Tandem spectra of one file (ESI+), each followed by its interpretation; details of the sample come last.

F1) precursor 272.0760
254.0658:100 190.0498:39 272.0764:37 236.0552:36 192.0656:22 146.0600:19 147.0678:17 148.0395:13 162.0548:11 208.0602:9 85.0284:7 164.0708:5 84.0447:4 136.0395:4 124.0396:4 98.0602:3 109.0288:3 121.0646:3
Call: Ion C11H14NO7+, likely [M+H]+ of C11H13NO7; structure open. Class: Carboxylic acids and derivatives. (p = 0.98). RT 2.1 min.
Annotated peaks: 84.0447 C4H6NO+; 85.0284 C4H5O2+; 136.0395 C7H6NO2+; 146.0600 C9H8NO+; 147.0678 C9H9NO+•; 148.0395 C8H6NO2+; 162.0548 C9H8NO2+; 164.0708 C9H10NO2+; 190.0498 C10H8NO3+ (CH6O4 lost); 192.0656 C10H10NO3+ (CH4O4 lost); 208.0602 C10H10NO4+ (CH2O2 + H2O lost); 236.0552 C11H10NO5+ (2 H2O lost); 254.0658 C11H12NO6+ (H2O lost); 272.0764 C11H14NO7+ (precursor)

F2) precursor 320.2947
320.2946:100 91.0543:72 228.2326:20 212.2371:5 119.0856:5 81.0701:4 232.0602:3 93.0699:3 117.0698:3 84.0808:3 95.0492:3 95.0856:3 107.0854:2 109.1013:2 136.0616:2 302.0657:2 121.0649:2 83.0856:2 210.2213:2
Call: Ion formula C21H38NO+; adduct and structure open. (p = 1.00). RT 9.2 min.
Candidates for C21H38NO [M]+, with the chance of each: benzyl-(2-hydroxydodecyl)-dimethylazanium, CCCCCCCCCCC(O)C[N+](C)(C)Cc1ccccc1 0.18; benzyl-(12-hydroxydodecyl)-dimethylazanium, C[N+](C)(CCCCCCCCCCCCO)Cc1ccccc1 0.12; benzyl-(11-hydroxydodecyl)-dimethylazanium, CC(O)CCCCCCCCCC[N+](C)(C)Cc1ccccc1 0.05; other 0.65
Annotated peaks: 81.0701 C6H9+; 84.0808 C5H10N+; 91.0543 C7H7+; 93.0699 C7H9+; 117.0698 C9H9+; 119.0856 C9H11+; 212.2371 C14H30N+; 228.2326 C14H30NO+ (C7H8 lost); 320.2946 C21H38NO+ (precursor)

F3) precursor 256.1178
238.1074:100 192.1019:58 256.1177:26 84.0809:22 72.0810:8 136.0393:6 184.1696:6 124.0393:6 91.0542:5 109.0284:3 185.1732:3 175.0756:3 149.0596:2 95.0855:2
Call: Ion C12H18NO5+, likely [M+H]+ of C12H17NO5; structure open. Class: Carboxylic acids and derivatives. (p = 0.97). RT 7.9 min.
Annotated peaks: 72.0810 C4H10N+; 84.0809 C5H10N+; 91.0542 C7H7+; 124.0393 C6H6NO2+; 136.0393 C7H6NO2+; 192.1019 C11H14NO2+ (CH2O2 + H2O lost); 238.1074 C12H16NO4+ (H2O lost); 256.1177 C12H18NO5+ (precursor)

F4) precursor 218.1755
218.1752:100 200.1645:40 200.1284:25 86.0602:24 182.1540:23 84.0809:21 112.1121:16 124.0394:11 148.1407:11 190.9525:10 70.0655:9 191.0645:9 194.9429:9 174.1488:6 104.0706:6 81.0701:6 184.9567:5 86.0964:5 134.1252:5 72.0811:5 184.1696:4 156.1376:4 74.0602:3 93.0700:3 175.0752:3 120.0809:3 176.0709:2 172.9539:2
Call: Ion C11H24NO3+, likely [M+H]+ of C11H23NO3; structure open. (p = 0.94). RT 7.7 min.
Candidates for C11H23NO3 [M+H]+, with the chance of each: 9-(2-hydroxyethylamino)nonanoic acid, O=C(O)CCCCCCCCNCCO 0.35; 8-(3-hydroxypropylamino)octanoic acid, O=C(O)CCCCCCCNCCCO 0.03; other 0.62
Annotated peaks: 70.0655 C4H8N+; 72.0811 C4H10N+; 74.0602 C3H8NO+; 81.0701 C6H9+; 84.0809 C5H10N+; 86.0602 C4H8NO+; 86.0964 C5H12N+; 93.0700 C7H9+; 104.0706 C4H10NO2+; 112.1121 C7H14N+; 120.0809 C8H10N+ (C3H14O3 lost); 156.1376 C9H18NO+ (C2H6O2 lost); 174.1488 C9H20NO2+ (C2H4O lost); 182.1540 C11H20NO+ (2 H2O lost); 200.1645 C11H22NO2+ (H2O lost); 218.1752 C11H24NO3+ (precursor)

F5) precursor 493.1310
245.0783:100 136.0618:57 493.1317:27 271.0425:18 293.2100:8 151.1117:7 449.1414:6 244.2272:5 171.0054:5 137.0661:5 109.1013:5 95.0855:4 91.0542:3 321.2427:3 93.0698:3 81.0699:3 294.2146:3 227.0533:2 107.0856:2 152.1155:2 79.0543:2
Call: Ion C21H26NaO12+, likely [M+Na]+ of C21H26O12; structure open. (p = 0.99). RT 10.5 min.
Candidates for C21H26O12 [M+Na]+, with the chance of each: CCCCOC(=O)c1ccccc1C(=O)OC1OC(COC(=O)CC(=O)O)C(O)C(O)C1O (in silico) 0.14; other 0.86
Annotated peaks: 95.0855 C7H11+; 109.1013 C8H13+; 151.1117 C10H15O+; 245.0783 C12H14NaO4+; 271.0425 C9H12NaO8+; 449.1414 C20H26NaO10+ (CO2 lost); 493.1317 C21H26NaO12+ (precursor)

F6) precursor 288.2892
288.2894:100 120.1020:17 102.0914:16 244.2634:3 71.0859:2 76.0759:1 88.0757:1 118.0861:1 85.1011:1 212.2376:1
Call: Ion formula C17H38NO2+; adduct and structure open. Class: Organonitrogen compounds. (p = 1.00). RT 9.4 min.
Annotated peaks: 71.0859 C5H11+; 76.0759 C3H10NO+; 85.1011 C6H13+; 88.0757 C4H10NO+; 102.0914 C5H12NO+; 118.0861 C5H12NO2+; 120.1020 C5H14NO2+; 244.2634 C15H34NO+ (C2H4O lost); 288.2894 C17H38NO2+ (precursor)

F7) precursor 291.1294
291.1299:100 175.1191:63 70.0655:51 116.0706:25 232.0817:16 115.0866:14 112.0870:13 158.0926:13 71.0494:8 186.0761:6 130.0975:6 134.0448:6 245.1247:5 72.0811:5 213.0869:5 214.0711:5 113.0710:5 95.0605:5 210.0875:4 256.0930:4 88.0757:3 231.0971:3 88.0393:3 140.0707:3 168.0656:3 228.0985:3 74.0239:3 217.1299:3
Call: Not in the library, but it fragments like 5-carbamimidamido-2-(3-carboxypropanoylamino)pentanoic acid (N=C(N)NCCCC(NC(=O)CCC(=O)O)C(=O)O) offset by +15.9949 = +O. So [M+H]+ of C10H18N4O6. Treat the relationship as a lead only. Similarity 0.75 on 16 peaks. RT 1.4 min.
Annotated peaks: 70.0655 C4H8N+; 95.0605 C5H7N2+; 112.0870 C5H10N3+; 116.0706 C5H10NO2+; 158.0926 C6H12N3O2+; 175.1191 C6H15N4O2+; 213.0869 C9H13N2O4+ (CH6N2O2 lost); 214.0711 C9H12NO5+ (CH7N3O lost); 228.0985 C9H14N3O4+ (CH5NO2 lost); 231.0971 C9H15N2O5+ (CH4N2O lost); 232.0817 C9H14NO6+ (CH5N3 lost); 256.0930 C10H14N3O5+ (H2O + NH3 lost); 291.1299 C10H19N4O6+ (precursor)

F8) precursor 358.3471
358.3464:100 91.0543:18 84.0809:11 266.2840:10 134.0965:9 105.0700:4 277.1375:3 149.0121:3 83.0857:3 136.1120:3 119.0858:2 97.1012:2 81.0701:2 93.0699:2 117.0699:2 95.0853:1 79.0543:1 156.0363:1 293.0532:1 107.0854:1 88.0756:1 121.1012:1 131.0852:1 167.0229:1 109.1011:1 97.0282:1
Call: Ion C25H44N+, likely [M]+ of C25H44N; structure open. Class: Benzene and substituted derivatives. (p = 0.91). RT 11.3 min.
Candidates for C25H44N [M]+, with the chance of each: CCCCCCCCCCCCCC=CC[N+](C)(C)Cc1ccccc1 (in silico) 0.22; other 0.78
Annotated peaks: 79.0543 C6H7+; 81.0701 C6H9+; 83.0857 C6H11+; 84.0809 C5H10N+; 91.0543 C7H7+; 93.0699 C7H9+; 95.0853 C7H11+; 97.1012 C7H13+; 105.0700 C8H9+; 107.0854 C8H11+; 117.0699 C9H9+; 119.0858 C9H11+; 121.1012 C9H13+; 131.0852 C10H11+; 134.0965 C9H12N+; 136.1120 C9H14N+; 266.2840 C18H36N+ (C7H8 lost); 358.3464 C25H44N+ (precursor)

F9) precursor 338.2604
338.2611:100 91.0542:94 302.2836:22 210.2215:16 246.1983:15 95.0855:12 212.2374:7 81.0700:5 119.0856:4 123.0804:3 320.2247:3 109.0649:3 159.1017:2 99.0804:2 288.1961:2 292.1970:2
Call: Ion formula C21H37ClN+; adduct and structure open. (p = 1.00). RT 10.1 min.
Annotated peaks: 81.0700 C6H9+; 91.0542 C7H7+; 95.0855 C7H11+; 119.0856 C9H11+; 210.2215 C14H28N+; 212.2374 C14H30N+; 246.1983 C14H29ClN+ (C7H8 lost); 302.2836 C21H36N+ (HCl lost); 338.2611 C21H37ClN+ (precursor)

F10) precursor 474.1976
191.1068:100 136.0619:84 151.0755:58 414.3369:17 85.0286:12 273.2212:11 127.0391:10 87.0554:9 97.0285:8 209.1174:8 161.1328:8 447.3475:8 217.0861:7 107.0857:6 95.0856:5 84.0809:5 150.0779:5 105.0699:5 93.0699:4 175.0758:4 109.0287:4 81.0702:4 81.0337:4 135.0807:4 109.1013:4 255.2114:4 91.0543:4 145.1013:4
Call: Ion C21H32NO11+, likely [M+NH4]+ of C21H28O11; structure open. This ion alone may not settle the call. (p = 0.90). RT 9.1 min.
Annotated peaks: 81.0337 C5H5O+; 81.0702 C6H9+; 85.0286 C4H5O2+; 93.0699 C7H9+; 95.0856 C7H11+; 97.0285 C5H5O2+; 105.0699 C8H9+; 107.0857 C8H11+; 109.0287 C6H5O2+; 127.0391 C6H7O3+; 151.0755 C9H11O2+; 161.1328 C12H17+; 175.0758 C11H11O2+; 191.1068 C12H15O2+; 209.1174 C12H17O3+; 217.0861 C13H13O3+

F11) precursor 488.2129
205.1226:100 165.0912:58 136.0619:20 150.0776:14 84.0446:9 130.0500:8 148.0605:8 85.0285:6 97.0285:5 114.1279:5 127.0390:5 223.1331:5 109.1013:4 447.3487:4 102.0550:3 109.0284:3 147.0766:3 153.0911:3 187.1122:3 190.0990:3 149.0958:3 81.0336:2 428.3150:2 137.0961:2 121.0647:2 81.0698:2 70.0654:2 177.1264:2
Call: Ion C22H34NO11+, likely [M+NH4]+ of C22H30O11; structure open. (p = 0.97). RT 9.2 min.
Annotated peaks: 85.0285 C4H5O2+; 97.0285 C5H5O2+; 109.1013 C8H13+; 127.0390 C6H7O3+; 165.0912 C10H13O2+; 205.1226 C13H17O2+; 223.1331 C13H19O3+

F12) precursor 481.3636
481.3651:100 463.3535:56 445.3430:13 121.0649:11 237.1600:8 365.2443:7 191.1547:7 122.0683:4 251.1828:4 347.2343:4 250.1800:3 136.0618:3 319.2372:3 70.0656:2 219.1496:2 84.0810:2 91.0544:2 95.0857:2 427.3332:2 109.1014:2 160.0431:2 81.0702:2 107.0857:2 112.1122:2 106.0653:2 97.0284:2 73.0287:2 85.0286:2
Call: Ion formula probably C27H49N2O5+. (p = 0.89). RT 9.2 min.
Annotated peaks: 70.0656 C4H8N+; 84.0810 C5H10N+; 91.0544 C7H7+; 121.0649 C8H9O+; 191.1547 C12H19N2+; 219.1496 C13H19N2O+; 237.1600 C13H21N2O2+; 250.1800 C15H24NO2+; 319.2372 C19H31N2O2+; 365.2443 C20H33N2O4+; 445.3430 C27H45N2O3+ (2 H2O lost); 463.3535 C27H47N2O4+ (H2O lost); 481.3651 C27H49N2O5+ (precursor)

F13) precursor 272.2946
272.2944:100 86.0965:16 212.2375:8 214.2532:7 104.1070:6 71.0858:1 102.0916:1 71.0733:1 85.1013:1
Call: Ion formula C17H38NO+; adduct and structure open. (p = 1.00). RT 9.7 min.
Annotated peaks: 71.0858 C5H11+; 85.1013 C6H13+; 86.0965 C5H12N+; 102.0916 C5H12NO+; 104.1070 C5H14NO+; 212.2375 C14H30N+ (C3H8O lost); 214.2532 C14H32N+ (C3H6O lost); 272.2944 C17H38NO+ (precursor)

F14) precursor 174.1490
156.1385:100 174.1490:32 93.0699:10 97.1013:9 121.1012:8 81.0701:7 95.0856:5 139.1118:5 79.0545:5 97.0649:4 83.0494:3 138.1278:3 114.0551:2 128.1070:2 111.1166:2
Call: Ion formula C9H20NO2+; adduct and structure open. (p = 1.00). RT 7.7 min.
Annotated peaks: 79.0545 C6H7+ (C3H13NO2 lost); 81.0701 C6H9+ (C3H11NO2 lost); 93.0699 C7H9+ (C2H11NO2 lost); 95.0856 C7H11+ (C2H9NO2 lost); 97.0649 C6H9O+ (C3H11NO lost); 97.1013 C7H13+ (C2H7NO2 lost); 121.1012 C9H13+ (2 H2O + NH3 lost); 139.1118 C9H15O+ (H2O + NH3 lost); 156.1385 C9H18NO+ (H2O lost); 174.1490 C9H20NO2+ (precursor)

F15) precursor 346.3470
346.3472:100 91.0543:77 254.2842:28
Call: Ion formula C24H44N+; adduct and structure open. Class: Benzene and substituted derivatives. (p = 1.00). RT 11.1 min.
Candidates, with the chance of each: benzyl-dimethyl-pentadecylazanium, CCCCCCCCCCCCCCC[N+](C)(C)Cc1ccccc1 as [M]+ 0.39; N-benzylheptadecan-1-amine, CCCCCCCCCCCCCCCCCNCc1ccccc1 as [M+H]+ 0.10; N-benzyl-N-methylhexadecan-1-amine, CCCCCCCCCCCCCCCCN(C)Cc1ccccc1 as [M+H]+ 0.03; other 0.48
Annotated peaks: 91.0543 C7H7+; 254.2842 C17H36N+ (C7H8 lost); 346.3472 C24H44N+ (precursor)

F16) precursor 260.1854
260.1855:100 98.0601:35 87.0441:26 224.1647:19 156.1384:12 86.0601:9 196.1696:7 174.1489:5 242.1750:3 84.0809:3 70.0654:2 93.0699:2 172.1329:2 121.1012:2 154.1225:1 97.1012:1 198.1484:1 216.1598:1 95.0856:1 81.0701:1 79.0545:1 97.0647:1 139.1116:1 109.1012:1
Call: Ion formula C13H26NO4+; adduct and structure open. (p = 0.99). RT 7.9 min.
Annotated peaks: 70.0654 C4H8N+; 84.0809 C5H10N+; 86.0601 C4H8NO+; 87.0441 C4H7O2+; 93.0699 C7H9+; 98.0601 C5H8NO+; 121.1012 C9H13+; 154.1225 C9H16NO+; 156.1384 C9H18NO+; 172.1329 C9H18NO2+ (C4H8O2 lost); 174.1489 C9H20NO2+ (C4H6O2 lost); 196.1696 C12H22NO+ (CH2O2 + H2O lost); 224.1647 C13H22NO2+ (2 H2O lost); 242.1750 C13H24NO3+ (H2O lost); 260.1855 C13H26NO4+ (precursor)

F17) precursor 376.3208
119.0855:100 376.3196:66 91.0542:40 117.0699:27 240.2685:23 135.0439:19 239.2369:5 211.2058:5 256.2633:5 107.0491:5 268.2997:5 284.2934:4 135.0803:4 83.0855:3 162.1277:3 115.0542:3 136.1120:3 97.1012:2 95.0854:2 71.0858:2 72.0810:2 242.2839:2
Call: Ion formula C24H42NO2+; adduct and structure open. (p = 0.99). RT 10.3 min.
Annotated peaks: 91.0542 C7H7+; 107.0491 C7H7O+; 117.0699 C9H9+; 119.0855 C9H11+; 135.0439 C8H7O2+; 211.2058 C14H27O+; 239.2369 C16H31O+; 240.2685 C16H34N+; 256.2633 C16H34NO+; 268.2997 C18H38N+; 284.2934 C18H38NO+ (C6H4O lost); 376.3196 C24H42NO2+ (precursor)

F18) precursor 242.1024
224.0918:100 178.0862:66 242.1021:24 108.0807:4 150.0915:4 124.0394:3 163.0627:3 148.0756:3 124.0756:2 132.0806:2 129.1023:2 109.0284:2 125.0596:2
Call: Ion C11H16NO5+, likely [M+H]+ of C11H15NO5; structure open. (p = 0.99). RT 7.4 min.
Candidates for C11H15NO5 [M+H]+, with the chance of each: CC(C)C(NC=C1C(=O)CCOC1=O)C(=O)O 0.16; CC(C)C(NC(=O)c1ccc(CO)o1)C(=O)O (in silico) 0.04; other 0.80
Annotated peaks: 108.0807 C7H10N+; 178.0862 C10H12NO2+ (CH2O2 + H2O lost); 224.0918 C11H14NO4+ (H2O lost); 242.1021 C11H16NO5+ (precursor)

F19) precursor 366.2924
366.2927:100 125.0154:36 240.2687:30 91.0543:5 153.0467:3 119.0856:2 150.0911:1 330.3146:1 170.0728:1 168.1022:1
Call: Ion formula C23H41ClN+; adduct and structure open. Class: Benzene and substituted derivatives. (p = 1.00). RT 11.0 min.
Candidates for C23H41ClN [M]+, with the chance of each: CCCCCCCCCCCCCC[N+](C)(CCl)Cc1ccccc1 (in silico) 0.14; CCCCCCCCCCCCCC[N+](C)(C)C(Cl)c1ccccc1 (in silico) 0.04; other 0.82
Annotated peaks: 91.0543 C7H7+; 119.0856 C9H11+; 125.0154 C7H6Cl+; 153.0467 C9H10Cl+; 240.2687 C16H34N+; 366.2927 C23H41ClN+ (precursor)

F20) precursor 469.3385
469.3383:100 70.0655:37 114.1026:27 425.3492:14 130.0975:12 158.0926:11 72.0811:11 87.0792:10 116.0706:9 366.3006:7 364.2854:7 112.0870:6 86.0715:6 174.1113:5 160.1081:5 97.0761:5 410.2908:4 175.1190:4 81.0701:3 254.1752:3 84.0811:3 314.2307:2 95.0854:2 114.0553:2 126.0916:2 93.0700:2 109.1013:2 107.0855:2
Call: Ion formula C24H45N4O5+; adduct and structure open. (p = 0.95). RT 8.8 min.
Annotated peaks: 70.0655 C4H8N+; 72.0811 C4H10N+; 81.0701 C6H9+; 84.0811 C5H10N+; 86.0715 C3H8N3+; 93.0700 C7H9+; 95.0854 C7H11+; 97.0761 C5H9N2+; 107.0855 C8H11+; 109.1013 C8H13+; 112.0870 C5H10N3+; 114.0553 C5H8NO2+; 114.1026 C5H12N3+; 116.0706 C5H10NO2+; 126.0916 C7H12NO+; 130.0975 C5H12N3O+; 158.0926 C6H12N3O2+; 160.1081 C6H14N3O2+; 175.1190 C6H15N4O2+; 254.1752 C14H24NO3+; 364.2854 C22H38NO3+; 366.3006 C22H40NO3+; 410.2908 C23H40NO5+ (CH5N3 lost); 425.3492 C23H45N4O3+ (CO2 lost); 469.3383 C24H45N4O5+ (precursor)

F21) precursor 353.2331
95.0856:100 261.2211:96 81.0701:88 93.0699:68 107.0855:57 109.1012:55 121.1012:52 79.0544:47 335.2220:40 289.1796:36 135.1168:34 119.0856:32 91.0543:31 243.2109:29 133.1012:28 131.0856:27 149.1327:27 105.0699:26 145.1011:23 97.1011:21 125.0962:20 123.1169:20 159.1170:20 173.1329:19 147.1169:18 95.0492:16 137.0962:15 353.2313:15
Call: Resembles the [M+H]+ spectrum of b-Caryophyllene oxide (C=C1CCC2OC2(C)CCC2C1CC2(C)C, m/z 221.1900); the precursor differs by +C5H8O4. Formula C20H32O5, [M+H]+. The formula is firmer than the structure. RT 11.3 min.
Annotated peaks: 79.0544 C6H7+; 81.0701 C6H9+; 91.0543 C7H7+; 93.0699 C7H9+; 95.0492 C6H7O+; 95.0856 C7H11+; 97.1011 C7H13+; 105.0699 C8H9+; 107.0855 C8H11+; 109.1012 C8H13+; 119.0856 C9H11+; 121.1012 C9H13+; 123.1169 C9H15+; 125.0962 C8H13O+; 133.1012 C10H13+; 135.1168 C10H15+; 137.0962 C9H13O+; 145.1011 C11H13+; 147.1169 C11H15+; 149.1327 C11H17+; 159.1170 C12H15+; 335.2220 C20H31O4+ (H2O lost); 353.2313 C20H33O5+ (precursor)

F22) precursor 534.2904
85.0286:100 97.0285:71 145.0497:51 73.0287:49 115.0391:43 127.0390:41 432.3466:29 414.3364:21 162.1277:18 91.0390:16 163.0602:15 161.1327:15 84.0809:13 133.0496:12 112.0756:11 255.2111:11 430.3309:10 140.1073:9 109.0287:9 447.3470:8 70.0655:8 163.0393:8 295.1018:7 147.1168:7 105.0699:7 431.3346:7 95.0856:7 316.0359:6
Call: Ion C25H44NO11+, likely [M+NH4]+ of C25H40O11; structure open. (p = 0.97). RT 8.3 min.
Annotated peaks: 73.0287 C3H5O2+; 85.0286 C4H5O2+; 91.0390 C3H7O3+; 95.0856 C7H11+; 97.0285 C5H5O2+; 105.0699 C8H9+; 109.0287 C6H5O2+; 115.0391 C5H7O3+; 127.0390 C6H7O3+; 133.0496 C5H9O4+; 145.0497 C6H9O4+; 147.1168 C11H15+; 161.1327 C12H17+; 162.1277 C11H16N+; 163.0393 C9H7O3+; 163.0602 C6H11O5+; 255.2111 C19H27+; 295.1018 C11H19O9+

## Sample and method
Organism or sample type: Solanum lycopersicum
Instrument: Q Exactive
Preparation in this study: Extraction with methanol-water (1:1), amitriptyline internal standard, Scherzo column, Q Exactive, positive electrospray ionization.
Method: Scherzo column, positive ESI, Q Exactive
Extract: methanol-water (1:1)
Material: Seedling
Time: 24h
Dataset: Tomato Endophyte Positive Mode
